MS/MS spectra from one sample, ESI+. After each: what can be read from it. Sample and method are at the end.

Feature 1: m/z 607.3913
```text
495.2659 100 <C30H40O4P+>
327.0779 57 <C18H16O4P+>
439.2032 53 <C26H32O4P+>
551.3282 46 <C34H48O4P+ (loss of C4H8)>
383.1409 44 <C22H24O4P+>
607.3934 9 <precursor>
251.0455 5 <C12H12O4P+>
257.8644 2
403.7401 2
281.8867 2
476.4635 2
```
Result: Ion C38H56O4P+, likely [M+H]+ of C38H55O4P; structure open. Class: Organic phosphoric acids and derivatives. Retention 14.5 min.
Ranked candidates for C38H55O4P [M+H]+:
  CC(C)(C)c1ccc(OP(=O)(Oc2ccc(C(C)(C)C)cc2C(C)(C)C)Oc2ccc(C(C)(C)C)cc2C(C)(C)C)cc1 (in silico): 0.15
  (2-tert-butylphenyl) bis(2,4-ditert-butylphenyl) phosphate, CC(C)(C)c1ccc(OP(=O)(Oc2ccccc2C(C)(C)C)Oc2ccc(C(C)(C)C)cc2C(C)(C)C)c(C(C)(C)C)c1: 0.14
  something else: 0.71

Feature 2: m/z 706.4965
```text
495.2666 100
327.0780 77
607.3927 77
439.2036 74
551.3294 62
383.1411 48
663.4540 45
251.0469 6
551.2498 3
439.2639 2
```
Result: Unknown. Retention 14.6 min.

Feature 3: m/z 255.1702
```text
255.1701 100 <precursor>
210.1123 88 <C11H16NO3+ (loss of C2H7N)>
212.1285 33 <C11H18NO3+ (loss of C2H5N)>
182.0818 11 <C9H12NO3+ (loss of C4H11N)>
84.0809 8 <C5H10N+>
109.1014 7 <C8H13+>
161.8407 6
74.0969 6 <C4H12N+>
224.8833 6
172.9038 6
128.8629 6
```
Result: Composition C13H23N2O3+; not identified further. Retention 14.9 min.

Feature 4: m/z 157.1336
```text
112.0758 100 <C6H10NO+ (loss of C2H7N)>
157.1337 16 <precursor>
84.0445 15 <C4H6NO+ (loss of C4H11N)>
140.1069 3
74.9637 2
```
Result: Ion C8H17N2O+, likely [M+H]+ of C8H16N2O; structure open. Retention 15.0 min.
Ranked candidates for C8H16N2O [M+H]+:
  N-[3-(dimethylamino)propyl]prop-2-enamide, C=CC(=O)NCCCN(C)C: 0.33
  3-(ethylamino)-2-methylidenepentanamide, C=C(C(N)=O)C(CC)NCC: 0.04
  something else: 0.63

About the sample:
Mass spectrometer: Q Exactive
Study design: Untargeted LC-MS profiling of tomato (Solanum lycopersicum) tissues, seedlings, soil and endophytic fungi (Ampelomyces, Penicillium). The design compares plant parts and seedling stages.
Sample metadata: run type: pooled QC; method: Scherzo column, positive ESI, Q Exactive
Project: Tomato Endophyte Positive Mode
Keywords: Tomato, Endophyte
